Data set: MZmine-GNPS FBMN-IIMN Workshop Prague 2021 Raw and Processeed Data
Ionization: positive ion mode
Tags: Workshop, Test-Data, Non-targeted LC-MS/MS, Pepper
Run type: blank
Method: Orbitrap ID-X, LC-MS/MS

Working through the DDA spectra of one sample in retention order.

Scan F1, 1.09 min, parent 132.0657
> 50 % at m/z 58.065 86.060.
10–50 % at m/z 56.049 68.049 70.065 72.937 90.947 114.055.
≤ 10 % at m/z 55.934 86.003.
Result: C5H10NO3+; most likely C5H9NO3 as [M+H]+. No structure assigned.
Peaks: 114.055 = C5H8NO2+ | 86.060 = C4H8NO+ | 70.065 = C4H8N+ | 68.049 = C4H6N+ | 58.065 = C3H8N+ | 56.049 = C3H6N+

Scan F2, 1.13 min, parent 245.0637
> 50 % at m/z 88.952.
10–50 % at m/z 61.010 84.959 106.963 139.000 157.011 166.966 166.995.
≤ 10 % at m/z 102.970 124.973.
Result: No annotation.

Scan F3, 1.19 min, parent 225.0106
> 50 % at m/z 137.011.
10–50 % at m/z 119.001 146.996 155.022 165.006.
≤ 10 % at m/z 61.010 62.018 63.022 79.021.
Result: Ion formula probably C7H10KN2O2S+.
Peaks: 165.006 = C5H6KN2O2+ | 155.022 = C4H8KN2O2+ | 146.996 = C5H4KN2O+ | 137.011 = C4H6KN2O+ | 119.001 = C4H4KN2+ | 61.010 = C2H5S+

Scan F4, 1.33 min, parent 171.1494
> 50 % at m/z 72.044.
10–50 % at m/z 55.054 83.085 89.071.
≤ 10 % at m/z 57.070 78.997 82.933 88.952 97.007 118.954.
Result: C9H19N2O+; most likely C9H18N2O as [M+H]+. No structure assigned.
Candidates for C9H18N2O [M+H]+, with the chance of each: 20% 3-Cyclohexyl-1,1-dimethylurea, CN(C)C(=O)NC1CCCCC1 | 80% not listed
Peaks: 89.071 = C3H9N2O+ | 83.085 = C6H11+ | 72.044 = C3H6NO+ | 57.070 = C4H9+ | 55.054 = C4H7+

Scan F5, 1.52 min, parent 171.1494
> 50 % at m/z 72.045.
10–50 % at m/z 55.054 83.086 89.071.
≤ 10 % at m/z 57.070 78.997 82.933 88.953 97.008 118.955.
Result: C9H19N2O+; most likely C9H18N2O as [M+H]+. No structure assigned.
Candidates for C9H18N2O [M+H]+, with the chance of each: 24% 3-Cyclohexyl-1,1-dimethylurea, CN(C)C(=O)NC1CCCCC1 | 76% not listed
Peaks: 89.071 = C3H9N2O+ | 83.086 = C6H11+ | 72.045 = C3H6NO+ | 57.070 = C4H9+ | 55.054 = C4H7+

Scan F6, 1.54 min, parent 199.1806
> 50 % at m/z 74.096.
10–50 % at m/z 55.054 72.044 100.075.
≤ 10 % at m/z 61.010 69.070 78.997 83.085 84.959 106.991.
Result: C11H23N2O+; most likely C11H22N2O as [M+H]+. No structure assigned. Likely class: Organic carbonic acids and derivatives.
Candidates for C11H22N2O [M+H]+, with the chance of each: 20% 3-cyclohexyl-1,1-diethylurea, CCN(CC)C(=O)NC1CCCCC1 | 80% not listed
Peaks: 100.075 = C5H10NO+ | 83.085 = C6H11+ | 74.096 = C4H12N+ | 72.044 = C3H6NO+ | 55.054 = C4H7+

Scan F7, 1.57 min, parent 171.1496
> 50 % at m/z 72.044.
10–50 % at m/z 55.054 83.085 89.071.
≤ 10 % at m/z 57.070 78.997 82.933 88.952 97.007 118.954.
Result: C9H19N2O+; most likely C9H18N2O as [M+H]+. No structure assigned.
Candidates for C9H18N2O [M+H]+, with the chance of each: 24% 3-Cyclohexyl-1,1-dimethylurea, CN(C)C(=O)NC1CCCCC1 | 76% not listed
Peaks: 89.071 = C3H9N2O+ | 83.085 = C6H11+ | 72.044 = C3H6NO+ | 55.054 = C4H7+

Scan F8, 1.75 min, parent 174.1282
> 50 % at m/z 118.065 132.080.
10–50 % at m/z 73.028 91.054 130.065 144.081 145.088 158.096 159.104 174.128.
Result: Putatively 2,2,4-Trimethyl-1,2-dihydroquinoline (C12H15N, [M+H]+): CC1=CC(C)(C)Nc2ccccc21.
Peaks: 174.128 = C12H16N+ precursor | 159.104 = C11H13N+• | 158.096 = C11H12N+ | 145.088 = C10H11N+• | 144.081 = C10H10N+ | 132.080 = C9H10N+ | 130.065 = C9H8N+ | 118.065 = C8H8N+ | 91.054 = C7H7+

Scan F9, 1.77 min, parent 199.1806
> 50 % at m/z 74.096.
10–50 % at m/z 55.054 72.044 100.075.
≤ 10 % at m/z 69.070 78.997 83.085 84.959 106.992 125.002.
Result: C11H23N2O+; most likely C11H22N2O as [M+H]+. No structure assigned. Likely class: Organic carbonic acids and derivatives.
Candidates for C11H22N2O [M+H]+, with the chance of each: 20% 3-cyclohexyl-1,1-diethylurea, CCN(CC)C(=O)NC1CCCCC1 | 80% not listed
Peaks: 100.075 = C5H10NO+ | 83.085 = C6H11+ | 74.096 = C4H12N+ | 72.044 = C3H6NO+ | 55.054 = C4H7+

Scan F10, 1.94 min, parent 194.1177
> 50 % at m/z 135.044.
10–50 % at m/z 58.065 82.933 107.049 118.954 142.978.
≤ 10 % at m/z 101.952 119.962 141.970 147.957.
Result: C11H16NO2+; most likely C11H15NO2 as [M+H]+. No structure assigned.
Peaks: 135.044 = C8H7O2+ | 107.049 = C7H7O+ | 58.065 = C3H8N+

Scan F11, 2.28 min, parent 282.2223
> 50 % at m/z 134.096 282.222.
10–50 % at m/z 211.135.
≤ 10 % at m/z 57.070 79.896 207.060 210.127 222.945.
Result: C20H28N+; most likely C20H27N as [M+H]+. No structure assigned. Likely class: Benzene and substituted derivatives.
Candidates for C20H27N [M+H]+, with the chance of each: 34% N-phenyl-4-(2,4,4-trimethylpentan-2-yl)aniline, CC(C)(C)CC(C)(C)c1ccc(Nc2ccccc2)cc1 | 10% DBDPA, CC(C)(C)c1ccc(Nc2ccc(C(C)(C)C)cc2)cc1 | 6% 4-(2-methylheptan-2-yl)-N-phenylaniline, CCCCCC(C)(C)c1ccc(Nc2ccccc2)cc1 | 50% not listed
Peaks: 282.222 = C20H28N+ precursor | 211.135 = C15H17N+• | 210.127 = C15H16N+ | 134.096 = C9H12N+ | 57.070 = C4H9+

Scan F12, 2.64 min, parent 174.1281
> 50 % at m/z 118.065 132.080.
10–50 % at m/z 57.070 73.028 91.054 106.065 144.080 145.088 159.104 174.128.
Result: Putatively 2,2,4-Trimethyl-1,2-dihydroquinoline (C12H15N, [M+H]+): C1=C(C)c2ccccc2NC1(C)C.
Peaks: 174.128 = C12H16N+ precursor | 159.104 = C11H13N+• | 145.088 = C10H11N+• | 144.080 = C10H10N+ | 132.080 = C9H10N+ | 118.065 = C8H8N+ | 106.065 = C7H8N+ | 91.054 = C7H7+ | 57.070 = C4H9+

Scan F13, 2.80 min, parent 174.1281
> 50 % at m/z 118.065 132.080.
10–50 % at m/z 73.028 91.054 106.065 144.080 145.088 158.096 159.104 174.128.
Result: C12H16N+; most likely C12H15N as [M+H]+. No structure assigned.
Candidates for C12H15N [M+H]+, with the chance of each: 44% 2,2,4-Trimethyl-1,2-dihydroquinoline, CC1=CC(C)(C)Nc2ccccc21 | 6% 2,2,3-trimethyl-1H-quinoline, CC1=Cc2ccccc2NC1(C)C | 50% not listed
Peaks: 174.128 = C12H16N+ precursor | 159.104 = C11H13N+• | 158.096 = C11H12N+ | 145.088 = C10H11N+• | 144.080 = C10H10N+ | 132.080 = C9H10N+ | 118.065 = C8H8N+ | 106.065 = C7H8N+ | 91.054 = C7H7+

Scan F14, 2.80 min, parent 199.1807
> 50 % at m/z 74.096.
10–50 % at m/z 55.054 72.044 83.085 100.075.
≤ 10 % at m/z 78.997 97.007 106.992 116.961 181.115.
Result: C11H23N2O+; most likely C11H22N2O as [M+H]+. No structure assigned. Likely class: Organic carbonic acids and derivatives.
Candidates for C11H22N2O [M+H]+, with the chance of each: 20% 3-cyclohexyl-1,1-diethylurea, CCN(CC)C(=O)NC1CCCCC1 | 80% not listed
Peaks: 100.075 = C5H10NO+ | 83.085 = C6H11+ | 74.096 = C4H12N+ | 72.044 = C3H6NO+ | 55.054 = C4H7+

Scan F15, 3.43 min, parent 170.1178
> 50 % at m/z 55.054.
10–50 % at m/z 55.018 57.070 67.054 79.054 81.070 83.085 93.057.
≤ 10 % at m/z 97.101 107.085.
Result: The ion is C9H16NO2+.
Candidates for C9H15NO2 [M+H]+, with the chance of each: 10% azecane-2,10-dione, O=C1CCCCCCCC(=O)N1 | 90% not listed
Peaks: 107.085 = C8H11+ | 97.101 = C7H13+ | 93.057 = C6H7N+• | 83.085 = C6H11+ | 81.070 = C6H9+ | 79.054 = C6H7+ | 67.054 = C5H7+ | 57.070 = C4H9+ | 55.054 = C4H7+ | 55.018 = C3H3O+

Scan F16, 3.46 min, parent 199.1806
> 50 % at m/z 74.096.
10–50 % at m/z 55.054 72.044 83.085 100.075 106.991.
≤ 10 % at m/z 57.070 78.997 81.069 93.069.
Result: C11H23N2O+; most likely C11H22N2O as [M+H]+. No structure assigned.
Candidates for C11H22N2O [M+H]+, with the chance of each: 11% 3-cyclohexyl-1,1-diethylurea, CCN(CC)C(=O)NC1CCCCC1 | 4% 3-(cyclopentylmethyl)-1,1-diethylurea, CCN(CC)C(=O)NCC1CCCC1 | 85% not listed
Peaks: 100.075 = C5H10NO+ | 93.069 = C7H9+ | 83.085 = C6H11+ | 81.069 = C6H9+ | 74.096 = C4H12N+ | 72.044 = C3H6NO+ | 57.070 = C4H9+ | 55.054 = C4H7+

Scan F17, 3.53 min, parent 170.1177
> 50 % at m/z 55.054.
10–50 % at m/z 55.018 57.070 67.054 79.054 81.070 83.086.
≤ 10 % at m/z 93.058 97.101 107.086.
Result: The ion is C9H16NO2+.
Peaks: 107.086 = C8H11+ | 97.101 = C7H13+ | 83.086 = C6H11+ | 81.070 = C6H9+ | 79.054 = C6H7+ | 67.054 = C5H7+ | 57.070 = C4H9+ | 55.054 = C4H7+ | 55.018 = C3H3O+

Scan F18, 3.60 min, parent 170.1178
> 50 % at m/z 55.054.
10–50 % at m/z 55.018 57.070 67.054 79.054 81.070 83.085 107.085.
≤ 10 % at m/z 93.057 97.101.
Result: The ion is C9H16NO2+.
Peaks: 107.085 = C8H11+ | 97.101 = C7H13+ | 83.085 = C6H11+ | 81.070 = C6H9+ | 79.054 = C6H7+ | 67.054 = C5H7+ | 57.070 = C4H9+ | 55.054 = C4H7+ | 55.018 = C3H3O+

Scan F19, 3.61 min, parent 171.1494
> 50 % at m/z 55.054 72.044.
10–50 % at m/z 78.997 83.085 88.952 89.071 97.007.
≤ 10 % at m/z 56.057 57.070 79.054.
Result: C9H19N2O+; most likely C9H18N2O as [M+H]+. No structure assigned.
Candidates for C9H18N2O [M+H]+, with the chance of each: 49% 3-Cyclohexyl-1,1-dimethylurea, CN(C)C(=O)NC1CCCCC1 | 51% not listed
Peaks: 89.071 = C3H9N2O+ | 83.085 = C6H11+ | 79.054 = C6H7+ | 72.044 = C3H6NO+ | 57.070 = C4H9+ | 55.054 = C4H7+

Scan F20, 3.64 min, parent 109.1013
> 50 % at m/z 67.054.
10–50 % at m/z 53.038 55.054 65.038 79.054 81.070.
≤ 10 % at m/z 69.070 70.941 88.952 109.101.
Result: The ion is C8H13+.
Peaks: 109.101 = C8H13+ precursor | 81.070 = C6H9+ | 79.054 = C6H7+ | 69.070 = C5H9+ | 67.054 = C5H7+ | 65.038 = C5H5+ | 55.054 = C4H7+ | 53.038 = C4H5+

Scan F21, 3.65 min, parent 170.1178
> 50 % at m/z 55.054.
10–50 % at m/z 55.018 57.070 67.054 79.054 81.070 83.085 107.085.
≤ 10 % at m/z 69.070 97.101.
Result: The ion is C9H16NO2+.
Peaks: 107.085 = C8H11+ | 97.101 = C7H13+ | 83.085 = C6H11+ | 81.070 = C6H9+ | 79.054 = C6H7+ | 69.070 = C5H9+ | 67.054 = C5H7+ | 57.070 = C4H9+ | 55.054 = C4H7+ | 55.018 = C3H3O+

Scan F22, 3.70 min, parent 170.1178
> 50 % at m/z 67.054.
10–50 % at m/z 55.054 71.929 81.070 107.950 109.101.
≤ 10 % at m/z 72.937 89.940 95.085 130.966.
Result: The ion is C9H16NO2+.
Peaks: 109.101 = C8H13+ | 95.085 = C7H11+ | 81.070 = C6H9+ | 67.054 = C5H7+ | 55.054 = C4H7+

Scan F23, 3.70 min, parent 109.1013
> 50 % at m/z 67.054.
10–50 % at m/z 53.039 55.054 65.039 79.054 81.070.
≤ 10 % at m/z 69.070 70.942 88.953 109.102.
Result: The ion is C8H13+. Co-elutes with F22, which gives this ion as a fragment: possibly formed in the source.
Peaks: 109.102 = C8H13+ precursor | 81.070 = C6H9+ | 79.054 = C6H7+ | 69.070 = C5H9+ | 67.054 = C5H7+ | 65.039 = C5H5+ | 55.054 = C4H7+ | 53.039 = C4H5+

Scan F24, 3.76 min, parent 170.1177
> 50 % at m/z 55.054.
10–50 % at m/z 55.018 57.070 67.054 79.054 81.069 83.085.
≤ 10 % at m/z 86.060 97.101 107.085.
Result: The ion is C9H16NO2+.
Peaks: 107.085 = C8H11+ | 97.101 = C7H13+ | 86.060 = C4H8NO+ | 83.085 = C6H11+ | 81.069 = C6H9+ | 79.054 = C6H7+ | 67.054 = C5H7+ | 57.070 = C4H9+ | 55.054 = C4H7+ | 55.018 = C3H3O+

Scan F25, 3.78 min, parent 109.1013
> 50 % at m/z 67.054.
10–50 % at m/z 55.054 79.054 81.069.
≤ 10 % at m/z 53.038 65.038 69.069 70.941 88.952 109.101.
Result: The ion is C8H13+.
Peaks: 109.101 = C8H13+ precursor | 81.069 = C6H9+ | 79.054 = C6H7+ | 69.069 = C5H9+ | 67.054 = C5H7+ | 65.038 = C5H5+ | 55.054 = C4H7+ | 53.038 = C4H5+

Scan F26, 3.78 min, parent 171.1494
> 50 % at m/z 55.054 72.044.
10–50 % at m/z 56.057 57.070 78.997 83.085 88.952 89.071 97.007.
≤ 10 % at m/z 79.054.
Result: C9H19N2O+; most likely C9H18N2O as [M+H]+. No structure assigned.
Candidates for C9H18N2O [M+H]+, with the chance of each: 49% 3-Cyclohexyl-1,1-dimethylurea, CN(C)C(=O)NC1CCCCC1 | 51% not listed
Peaks: 89.071 = C3H9N2O+ | 83.085 = C6H11+ | 79.054 = C6H7+ | 72.044 = C3H6NO+ | 57.070 = C4H9+ | 55.054 = C4H7+

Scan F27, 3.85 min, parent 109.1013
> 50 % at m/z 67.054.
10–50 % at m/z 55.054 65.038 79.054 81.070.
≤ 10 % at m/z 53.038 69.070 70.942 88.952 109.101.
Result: The ion is C8H13+.
Peaks: 109.101 = C8H13+ precursor | 81.070 = C6H9+ | 79.054 = C6H7+ | 69.070 = C5H9+ | 67.054 = C5H7+ | 65.038 = C5H5+ | 55.054 = C4H7+ | 53.038 = C4H5+

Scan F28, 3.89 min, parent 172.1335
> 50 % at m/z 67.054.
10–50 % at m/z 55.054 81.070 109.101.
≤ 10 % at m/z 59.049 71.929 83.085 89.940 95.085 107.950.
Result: The ion is C9H18NO2+.
Peaks: 109.101 = C8H13+ | 95.085 = C7H11+ | 83.085 = C6H11+ | 81.070 = C6H9+ | 67.054 = C5H7+ | 59.049 = C3H7O+ | 55.054 = C4H7+

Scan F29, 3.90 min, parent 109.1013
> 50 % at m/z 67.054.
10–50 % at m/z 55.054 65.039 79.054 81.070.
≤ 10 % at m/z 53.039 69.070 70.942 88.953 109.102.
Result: The ion is C8H13+.
Peaks: 109.102 = C8H13+ precursor | 81.070 = C6H9+ | 79.054 = C6H7+ | 69.070 = C5H9+ | 67.054 = C5H7+ | 65.039 = C5H5+ | 55.054 = C4H7+ | 53.039 = C4H5+

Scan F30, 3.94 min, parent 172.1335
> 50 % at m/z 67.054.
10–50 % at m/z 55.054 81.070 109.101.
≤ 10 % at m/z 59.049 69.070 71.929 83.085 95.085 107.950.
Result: The ion is C9H18NO2+.
Peaks: 109.101 = C8H13+ | 95.085 = C7H11+ | 83.085 = C6H11+ | 81.070 = C6H9+ | 67.054 = C5H7+ | 59.049 = C3H7O+ | 55.054 = C4H7+

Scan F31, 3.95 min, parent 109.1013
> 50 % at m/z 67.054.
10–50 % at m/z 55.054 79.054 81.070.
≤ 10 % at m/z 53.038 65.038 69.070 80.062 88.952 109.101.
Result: The ion is C8H13+.
Peaks: 109.101 = C8H13+ precursor | 81.070 = C6H9+ | 79.054 = C6H7+ | 69.070 = C5H9+ | 67.054 = C5H7+ | 65.038 = C5H5+ | 55.054 = C4H7+ | 53.038 = C4H5+

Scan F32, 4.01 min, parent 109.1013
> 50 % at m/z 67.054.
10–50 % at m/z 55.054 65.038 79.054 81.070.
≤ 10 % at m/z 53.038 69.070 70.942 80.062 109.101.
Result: The ion is C8H13+.
Peaks: 109.101 = C8H13+ precursor | 81.070 = C6H9+ | 79.054 = C6H7+ | 69.070 = C5H9+ | 67.054 = C5H7+ | 65.038 = C5H5+ | 55.054 = C4H7+ | 53.038 = C4H5+

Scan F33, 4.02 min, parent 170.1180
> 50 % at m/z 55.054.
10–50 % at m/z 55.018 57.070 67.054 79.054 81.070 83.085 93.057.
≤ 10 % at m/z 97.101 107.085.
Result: The ion is C9H16NO2+.
Candidates for C9H15NO2 [M+H]+, with the chance of each: 10% azecane-2,10-dione, O=C1CCCCCCCC(=O)N1 | 90% not listed
Peaks: 107.085 = C8H11+ | 97.101 = C7H13+ | 93.057 = C6H7N+• | 83.085 = C6H11+ | 81.070 = C6H9+ | 79.054 = C6H7+ | 67.054 = C5H7+ | 57.070 = C4H9+ | 55.054 = C4H7+ | 55.018 = C3H3O+

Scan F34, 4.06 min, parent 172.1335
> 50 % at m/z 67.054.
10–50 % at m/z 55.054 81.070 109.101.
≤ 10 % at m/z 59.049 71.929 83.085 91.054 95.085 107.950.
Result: The ion is C9H18NO2+.
Peaks: 109.101 = C8H13+ | 95.085 = C7H11+ | 83.085 = C6H11+ | 81.070 = C6H9+ | 67.054 = C5H7+ | 59.049 = C3H7O+ | 55.054 = C4H7+

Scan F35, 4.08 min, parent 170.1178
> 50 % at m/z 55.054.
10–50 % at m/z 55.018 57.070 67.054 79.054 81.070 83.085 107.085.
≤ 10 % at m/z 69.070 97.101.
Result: The ion is C9H16NO2+.
Peaks: 107.085 = C8H11+ | 97.101 = C7H13+ | 83.085 = C6H11+ | 81.070 = C6H9+ | 79.054 = C6H7+ | 69.070 = C5H9+ | 67.054 = C5H7+ | 57.070 = C4H9+ | 55.054 = C4H7+ | 55.018 = C3H3O+

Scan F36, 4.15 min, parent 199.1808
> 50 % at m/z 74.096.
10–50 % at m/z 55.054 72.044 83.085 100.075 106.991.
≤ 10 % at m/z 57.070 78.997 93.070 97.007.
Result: C11H23N2O+; most likely C11H22N2O as [M+H]+. No structure assigned.
Candidates for C11H22N2O [M+H]+, with the chance of each: 34% 3-cyclohexyl-1,1-diethylurea, CCN(CC)C(=O)NC1CCCCC1 | 4% 3-(cyclopentylmethyl)-1,1-diethylurea, CCN(CC)C(=O)NCC1CCCC1 | 62% not listed
Peaks: 100.075 = C5H10NO+ | 93.070 = C7H9+ | 83.085 = C6H11+ | 74.096 = C4H12N+ | 72.044 = C3H6NO+ | 57.070 = C4H9+ | 55.054 = C4H7+

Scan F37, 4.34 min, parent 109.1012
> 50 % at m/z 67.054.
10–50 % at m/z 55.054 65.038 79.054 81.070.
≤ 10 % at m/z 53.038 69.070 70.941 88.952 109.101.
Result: The ion is C8H13+.
Peaks: 109.101 = C8H13+ precursor | 81.070 = C6H9+ | 79.054 = C6H7+ | 69.070 = C5H9+ | 67.054 = C5H7+ | 65.038 = C5H5+ | 55.054 = C4H7+ | 53.038 = C4H5+

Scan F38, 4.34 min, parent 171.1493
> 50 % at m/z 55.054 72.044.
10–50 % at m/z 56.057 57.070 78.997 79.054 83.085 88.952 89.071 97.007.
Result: C9H19N2O+; most likely C9H18N2O as [M+H]+. No structure assigned.
Candidates for C9H18N2O [M+H]+, with the chance of each: 35% 3-Cyclohexyl-1,1-dimethylurea, CN(C)C(=O)NC1CCCCC1 | 65% not listed
Peaks: 89.071 = C3H9N2O+ | 83.085 = C6H11+ | 79.054 = C6H7+ | 72.044 = C3H6NO+ | 57.070 = C4H9+ | 55.054 = C4H7+
